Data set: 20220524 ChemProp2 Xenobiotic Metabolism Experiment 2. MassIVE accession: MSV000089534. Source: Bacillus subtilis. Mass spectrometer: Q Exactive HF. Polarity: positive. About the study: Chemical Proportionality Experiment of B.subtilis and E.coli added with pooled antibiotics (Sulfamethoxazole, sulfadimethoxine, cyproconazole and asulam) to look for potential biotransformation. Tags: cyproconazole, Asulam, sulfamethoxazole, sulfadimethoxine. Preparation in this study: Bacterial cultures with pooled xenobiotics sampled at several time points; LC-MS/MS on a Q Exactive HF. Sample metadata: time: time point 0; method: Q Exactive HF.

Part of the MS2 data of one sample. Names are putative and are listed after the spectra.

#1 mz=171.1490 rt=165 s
{"peakList": [[55.055,14,"C4H7+ loss of C5H12N2O"],[56.966,2],[69.070,3],[72.045,90,"C3H6NO+ loss of C6H13N"],[82.934,3],[83.086,29,"C6H11+ loss of C3H8N2O"],[86.097,4,"C5H12N+ loss of C4H7NO"],[89.071,100,"C3H9N2O+ loss of C6H10"],[97.008,3],[98.097,2],[114.091,2],[126.091,3],[141.970,7],[142.978,4],[147.957,4],[148.019,2],[171.149,88,"C9H19N2O+ precursor"]]}
#2 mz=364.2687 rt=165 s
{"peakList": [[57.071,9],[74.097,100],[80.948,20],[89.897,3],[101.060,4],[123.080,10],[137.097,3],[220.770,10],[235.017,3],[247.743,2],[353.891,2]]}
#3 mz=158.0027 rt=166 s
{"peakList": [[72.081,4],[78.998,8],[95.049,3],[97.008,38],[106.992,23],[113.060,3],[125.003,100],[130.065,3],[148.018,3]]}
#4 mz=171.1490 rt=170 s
{"peakList": [[55.055,11,"C4H7+ loss of C5H12N2O"],[69.070,2],[72.045,96,"C3H6NO+ loss of C6H13N"],[82.934,3],[83.086,28,"C6H11+ loss of C3H8N2O"],[86.097,4],[89.071,100,"C3H9N2O+ loss of C6H10"],[97.065,2],[126.091,3],[141.970,8],[143.118,2],[156.957,2],[171.149,87,"C9H19N2O+ precursor"]]}
#5 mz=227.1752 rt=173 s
{"peakList": [[69.070,5,"C5H9+ loss of C7H14N2O2"],[72.045,3],[86.097,100,"C5H12N+ loss of C7H11NO2"],[98.097,4,"C6H12N+ loss of C6H11NO2"],[114.091,14,"C6H12NO+ loss of C6H11NO"],[154.159,12,"C10H20N+ loss of C2H3NO2"],[182.154,15,"C11H20NO+ loss of CH3NO"],[199.180,7,"C11H23N2O+ loss of CO"],[225.124,3],[227.175,27,"C12H23N2O2+ precursor"]]}
#6 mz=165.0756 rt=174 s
{"peakList": [[55.019,4,"C3H3O+ loss of C3H10O4"],[55.055,9,"C4H7+ loss of C2H6O5"],[57.034,13,"C3H5O+ loss of C3H8O4"],[61.029,14,"C2H5O2+ loss of C4H8O3"],[67.055,5,"C5H7+ loss of CH6O5"],[69.034,100,"C4H5O+ loss of C2H8O4"],[71.050,13,"C4H7O+ loss of C2H6O4"],[81.034,5,"C5H5O+ loss of CH8O4"],[82.943,7],[83.050,38,"C5H7O+ loss of CH6O4"],[85.029,38,"C4H5O2+ loss of C2H8O3"],[91.055,6],[95.086,5],[99.044,5,"C5H7O2+ loss of CH6O3"],[103.039,14,"C4H7O3+ loss of C2H6O2"],[105.071,5],[107.086,8],[111.044,21,"C6H7O2+ loss of 3 H2O"],[118.964,13],[119.050,4],[119.086,8],[122.046,4],[123.080,8],[123.117,6],[129.054,15,"C6H9O3+ loss of 2 H2O"],[137.096,5],[141.968,7],[141.979,30],[147.081,4]]}
#7 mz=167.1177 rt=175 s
{"peakList": [[79.054,3,"C6H7+ loss of C3H8N2O"],[83.061,22,"C4H7N2+ loss of C5H8O"],[84.960,22],[93.070,6,"C7H9+ loss of C2H6N2O"],[97.065,2,"C6H9O+ loss of C3H6N2"],[102.971,4],[107.086,16,"C8H11+ loss of CH4N2O"],[111.055,4,"C5H7N2O+ loss of C4H8"],[115.970,2],[116.967,3],[121.101,7],[125.061,2],[125.071,4,"C6H9N2O+ loss of C3H6"],[125.097,3,"C8H13O+ loss of CH2N2"],[138.079,26,"C7H10N2O+•"],[139.087,5,"C7H11N2O+ loss of C2H4"],[139.122,4,"C8H15N2+ loss of CO"],[149.058,3],[149.096,3],[149.107,8,"C9H13N2+ loss of H2O"],[167.118,100,"C9H15N2O+ precursor"]]}
#8 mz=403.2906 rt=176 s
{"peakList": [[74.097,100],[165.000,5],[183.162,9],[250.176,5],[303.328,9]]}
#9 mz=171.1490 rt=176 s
{"peakList": [[55.055,10,"C4H7+ loss of C5H12N2O"],[69.070,4],[72.045,100,"C3H6NO+ loss of C6H13N"],[82.933,3],[83.086,25,"C6H11+ loss of C3H8N2O"],[86.097,4],[89.071,96,"C3H9N2O+ loss of C6H10"],[126.092,3],[141.970,6],[147.957,3],[171.149,78,"C9H19N2O+ precursor"]]}
#10 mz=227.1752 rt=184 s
{"peakList": [[61.011,2],[69.071,3],[72.045,5,"C3H6NO+ loss of C9H17NO"],[86.097,100,"C5H12N+ loss of C7H11NO2"],[98.097,4],[114.091,15,"C6H12NO+ loss of C6H11NO"],[137.107,2],[154.158,8,"C10H20N+ loss of C2H3NO2"],[182.154,21,"C11H20NO+ loss of CH3NO"],[199.180,5,"C11H23N2O+ loss of CO"],[224.886,2],[227.175,29,"C12H23N2O2+ precursor"]]}
#11 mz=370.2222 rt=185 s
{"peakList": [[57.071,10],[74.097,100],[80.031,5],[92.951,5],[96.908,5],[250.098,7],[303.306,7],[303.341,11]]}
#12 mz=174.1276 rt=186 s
{"peakList": [[53.917,2],[57.034,3],[88.022,2],[106.065,4,"C7H8N+ loss of C5H8"],[118.065,9,"C8H8N+ loss of C4H8"],[128.107,2],[132.081,28,"C9H10N+ loss of C3H6"],[144.081,4,"C10H10N+ loss of C2H6"],[145.088,5,"C10H11N+•"],[146.060,12],[146.081,3],[151.939,2],[158.096,2,"C11H12N+ loss of CH4"],[158.859,2],[159.104,9,"C11H13N+•"],[174.128,100,"C12H16N+ precursor"]]}
#13 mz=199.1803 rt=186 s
{"peakList": [[69.070,5,"C5H9+ loss of C6H14N2O"],[72.045,7,"C3H6NO+ loss of C8H17N"],[74.097,100,"C4H12N+ loss of C7H11NO"],[83.086,6,"C6H11+ loss of C5H12N2O"],[86.097,7,"C5H12N+ loss of C6H11NO"],[100.076,30,"C5H10NO+ loss of C6H13N"],[117.102,3],[125.002,2],[154.159,26,"C10H20N+ loss of CH3NO"],[181.076,3],[194.944,3],[199.180,27,"C11H23N2O+ precursor"]]}
#14 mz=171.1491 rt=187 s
{"peakList": [[55.055,13,"C4H7+ loss of C5H12N2O"],[69.070,3],[72.045,86,"C3H6NO+ loss of C6H13N"],[82.934,4],[83.086,27,"C6H11+ loss of C3H8N2O"],[86.097,5,"C5H12N+ loss of C4H7NO"],[89.071,100,"C3H9N2O+ loss of C6H10"],[97.008,3],[125.095,2],[130.967,2],[141.970,7],[142.979,2],[147.957,3],[148.977,3],[171.149,82,"C9H19N2O+ precursor"]]}
#15 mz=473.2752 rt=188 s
{"peakList": [[68.957,4],[70.066,100,"C4H8N+"],[71.968,4],[217.133,12,"C13H17N2O+"],[229.154,52,"C11H21N2O3+"],[303.329,14]]}
#16 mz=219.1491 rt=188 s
{"peakList": [[77.082,3],[81.070,12,"C6H9+ loss of C7H10N2O"],[91.054,16,"C7H7+ loss of C6H12N2O"],[93.057,3],[95.049,4],[108.081,100,"C7H10N+ loss of C6H9NO"],[119.085,4],[120.081,5,"C8H10N+ loss of C5H9NO"],[126.091,13,"C7H12NO+ loss of C6H7N"],[130.065,5,"C9H8N+ loss of C4H11NO"],[160.841,3],[163.050,6],[163.086,29,"C9H11N2O+ loss of C4H8"],[174.143,3],[176.094,4],[177.102,73,"C10H13N2O+ loss of C3H6"],[191.155,5,"C12H19N2+ loss of CO"],[203.142,12],[219.148,30,"C13H19N2O+ precursor"]]}
#17 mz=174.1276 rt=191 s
{"peakList": [[57.034,3],[57.070,2,"C4H9+ loss of C8H7N"],[105.070,2,"C8H9+ loss of C4H7N"],[118.065,11,"C8H8N+ loss of C4H8"],[132.081,21,"C9H10N+ loss of C3H6"],[132.141,2],[144.081,3,"C10H10N+ loss of C2H6"],[145.089,5,"C10H11N+•"],[146.060,4],[151.938,3],[159.104,8,"C11H13N+•"],[174.128,100,"C12H16N+ precursor"]]}
#18 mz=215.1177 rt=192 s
{"peakList": [[74.097,9],[95.049,3,"C6H7O+ loss of C7H8N2"],[105.070,2,"C8H9+ loss of C5H6N2O"],[107.049,26,"C7H7O+ loss of C6H8N2"],[108.068,23,"C6H8N2+•"],[109.076,35,"C6H9N2+ loss of C7H6O"],[121.076,6,"C7H9N2+ loss of C6H6O"],[142.004,3],[187.122,4],[197.071,5],[215.118,100,"C13H15N2O+ precursor"]]}

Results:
1 (171.1490): Likely formula C9H18N2O ([M+H]+, ion C9H19N2O+).
Chance of each structure for C9H18N2O [M+H]+: 0.38 3-Cyclohexyl-1,1-dimethylurea, CN(C)C(=O)NC1CCCCC1; 0.62 not listed
2 (364.2687): Unassigned.
3 (158.0027): No confident match or formula.
4 (171.1490): Likely formula C9H18N2O ([M+H]+, ion C9H19N2O+).
Chance of each structure for C9H18N2O [M+H]+: 0.38 3-Cyclohexyl-1,1-dimethylurea, CN(C)C(=O)NC1CCCCC1; 0.62 not listed
5 (227.1752): The ion is C12H23N2O2+. Likely class: Carboxylic acids and derivatives. (p = 1.00)
6 (165.0756): Likely formula C6H12O5 ([M+H]+, ion C6H13O5+).
Chance of each structure for C6H12O5 [M+H]+: 0.14 2-deoxyglucose, O=CCC(O)C(O)C(O)CO; 0.06 Arabino-2-deoxyhexose, OCC1OC(O)CC(O)C1O; 0.05 2-[(1R)-1,2-dihydroxyethyl]oxolane-3,4-diol, OCC(O)C1OCC(O)C1O; 0.03 Rhamnose, CC(O)C(O)C(O)C(O)C=O; 0.03 1,5-anhydro-glucitol, OCC1OCC(O)C(O)C1O; 0.69 not listed
7 (167.1177): Likely formula C9H14N2O ([M+H]+, ion C9H15N2O+).
Chance of each structure for C9H14N2O [M+H]+: 0.25 CCC(C)c1nccnc1OC; 0.03 CCC(C)c1cnc(C)c(O)n1 (in silico); 0.03 CCC(C)c1ncc(C)[nH]c1=O (in silico); 0.69 not listed
8 (403.2906): Unassigned.
9 (171.1490): Likely formula C9H18N2O ([M+H]+, ion C9H19N2O+). (p = 0.94).
Chance of each structure for C9H18N2O [M+H]+: 0.38 3-Cyclohexyl-1,1-dimethylurea, CN(C)C(=O)NC1CCCCC1; 0.62 not listed
10 (227.1752): The ion is C12H23N2O2+. Likely class: Carboxylic acids and derivatives.
11 (370.2222): Unassigned.
12 (174.1276): The ion is C12H16N+. Possibly formed in the source.
13 (199.1803): The ion is C11H23N2O+. Possibly formed in the source.
14 (171.1491): Likely formula C9H18N2O ([M+H]+, ion C9H19N2O+). (p = 0.93).
Chance of each structure for C9H18N2O [M+H]+: 0.37 3-Cyclohexyl-1,1-dimethylurea, CN(C)C(=O)NC1CCCCC1; 0.63 not listed
15 (473.2752): Likely formula C25H36N4O5 ([M+H]+, ion C25H37N4O5+).
Chance of each structure for C25H36N4O5 [M+H]+: 0.16 CCC(C)C(NC(=O)C1CCCN1C(=O)C(Cc1ccccc1)NC(=O)C1CCCN1)C(=O)O (in silico); 0.05 CC(C)CC(NC(=O)C1CCCN1C(=O)C(Cc1ccccc1)NC(=O)C1CCCN1)C(=O)O (in silico); 0.79 not listed
16 (219.1491): The ion is C13H19N2O+. (p = 0.96)
17 (174.1276): The ion is C12H16N+. Possibly formed in the source.
18 (215.1177): Likely formula C13H14N2O ([M+H]+, ion C13H15N2O+).
Chance of each structure for C13H14N2O [M+H]+: 0.21 2-[(4-aminoanilino)methyl]phenol, Nc1ccc(NCc2ccccc2O)cc1; 0.04 4-[(4-aminoanilino)methyl]phenol, Nc1ccc(NCc2ccc(O)cc2)cc1; 0.75 not listed
